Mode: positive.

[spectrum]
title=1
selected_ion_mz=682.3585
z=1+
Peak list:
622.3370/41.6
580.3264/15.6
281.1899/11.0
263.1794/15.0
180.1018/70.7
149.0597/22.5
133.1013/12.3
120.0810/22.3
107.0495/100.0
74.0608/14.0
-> Likely formula C38H51NO10 ([M+H]+, ion C38H52NO10+). Estimated probability 0.99. Energy setting: 27.5.
Peak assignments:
74.0608 C3H8NO+
107.0495 C7H7O+
120.0810 C8H10N+
133.1013 C10H13+
149.0597 C9H9O2+
180.1018 C10H14NO2+
263.1794 C20H23+
281.1899 C20H25O+
580.3264 C34H46NO7+
622.3370 C36H48NO8+ (loss of C2H4O2)

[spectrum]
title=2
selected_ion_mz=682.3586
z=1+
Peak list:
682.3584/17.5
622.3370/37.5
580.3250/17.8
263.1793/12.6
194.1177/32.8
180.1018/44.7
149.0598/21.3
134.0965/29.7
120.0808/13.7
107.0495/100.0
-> Likely formula C38H51NO10 ([M+H]+, ion C38H52NO10+). Estimated probability 0.99. Energy setting: 27.5.
Peak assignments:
107.0495 C7H7O+
120.0808 C8H10N+
134.0965 C9H12N+
149.0598 C9H9O2+
180.1018 C10H14NO2+
194.1177 C11H16NO2+
263.1793 C20H23+
580.3250 C31H48O10+•
622.3370 C36H48NO8+ (loss of C2H4O2)
682.3584 C38H52NO10+ (precursor)

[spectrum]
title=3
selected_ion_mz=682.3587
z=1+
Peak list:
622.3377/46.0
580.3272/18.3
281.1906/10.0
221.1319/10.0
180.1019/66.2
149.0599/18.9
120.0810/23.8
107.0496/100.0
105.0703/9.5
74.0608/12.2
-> Likely formula C38H51NO10 ([M+H]+, ion C38H52NO10+). Class: Prenol lipids. Estimated probability 0.99. Energy setting: 27.5.
Peak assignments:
74.0608 C3H8NO+
105.0703 C8H9+
107.0496 C7H7O+
120.0810 C8H10N+
149.0599 C9H9O2+
180.1019 C10H14NO2+
221.1319 C17H17+
281.1906 C20H25O+
580.3272 C34H46NO7+
622.3377 C36H48NO8+ (loss of C2H4O2)

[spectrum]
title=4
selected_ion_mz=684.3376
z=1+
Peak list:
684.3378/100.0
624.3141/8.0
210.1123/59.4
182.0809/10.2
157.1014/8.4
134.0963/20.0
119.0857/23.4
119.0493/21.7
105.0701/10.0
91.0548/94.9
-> Likely formula C37H49NO11 ([M+H]+, ion C37H50NO11+). Estimated probability 0.98. Energy setting: 27.5.
Peak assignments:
91.0548 C7H7+
105.0701 C8H9+
119.0493 C8H7O+
119.0857 C9H11+
134.0963 C9H12N+
157.1014 C12H13+
182.0809 C9H12NO3+
210.1123 C11H16NO3+
684.3378 C37H50NO11+ (precursor)

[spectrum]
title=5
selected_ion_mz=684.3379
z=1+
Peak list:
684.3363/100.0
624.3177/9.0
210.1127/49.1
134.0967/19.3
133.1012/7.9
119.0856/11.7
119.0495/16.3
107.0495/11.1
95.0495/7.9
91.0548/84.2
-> Likely formula C37H49NO11 ([M+H]+, ion C37H50NO11+). Estimated probability 0.98. Energy setting: 27.5.
Peak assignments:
91.0548 C7H7+
95.0495 C6H7O+
107.0495 C7H7O+
119.0495 C8H7O+
119.0856 C9H11+
133.1012 C10H13+
134.0967 C9H12N+
210.1127 C11H16NO3+
624.3177 C35H46NO9+ (loss of C2H4O2)
684.3363 C37H50NO11+ (precursor)

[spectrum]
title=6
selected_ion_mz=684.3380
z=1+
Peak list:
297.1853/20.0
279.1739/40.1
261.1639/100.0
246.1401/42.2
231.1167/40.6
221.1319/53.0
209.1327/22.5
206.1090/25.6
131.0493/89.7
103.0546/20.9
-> Likely formula C37H46O11 ([M+NH4]+, ion C37H50NO11+). Class: Prenol lipids. Estimated probability 0.99. Energy setting: 27.5.
Peak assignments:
103.0546 C8H7+
131.0493 C9H7O+
206.1090 C16H14+•
209.1327 C16H17+
221.1319 C17H17+
231.1167 C18H15+
246.1401 C19H18+•
261.1639 C20H21+
279.1739 C20H23O+
297.1853 C20H25O2+

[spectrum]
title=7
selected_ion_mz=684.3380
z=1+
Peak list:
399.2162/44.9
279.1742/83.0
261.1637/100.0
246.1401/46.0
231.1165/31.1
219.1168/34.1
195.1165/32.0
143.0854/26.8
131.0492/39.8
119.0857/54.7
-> Likely formula C37H46O11 ([M+NH4]+, ion C37H50NO11+). Class: Prenol lipids. Estimated probability 0.98. Energy setting: 27.5.
Peak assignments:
119.0857 C9H11+
131.0492 C9H7O+
143.0854 C11H11+
195.1165 C15H15+
219.1168 C17H15+
231.1165 C18H15+
246.1401 C19H18+•
261.1637 C20H21+
279.1742 C20H23O+
399.2162 C24H31O5+

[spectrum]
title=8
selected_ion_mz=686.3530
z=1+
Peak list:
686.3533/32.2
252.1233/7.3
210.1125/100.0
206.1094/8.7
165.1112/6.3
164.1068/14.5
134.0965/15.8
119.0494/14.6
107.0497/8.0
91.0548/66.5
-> Likely formula C37H51NO11 ([M+H]+, ion C37H52NO11+). Estimated probability 0.98. Energy setting: 27.5.
Peak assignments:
91.0548 C7H7+
107.0497 C7H7O+
119.0494 C8H7O+
134.0965 C9H12N+
164.1068 C10H14NO+
210.1125 C11H16NO3+
252.1233 C13H18NO4+
686.3533 C37H52NO11+ (precursor)

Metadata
Study organism: Taxus wallichiana var. chinensis
Acquired on: Q Exactive
Project: Reference metabolome of Taxus wallichiana var. chinensis, several tissues, redundant spectra removed
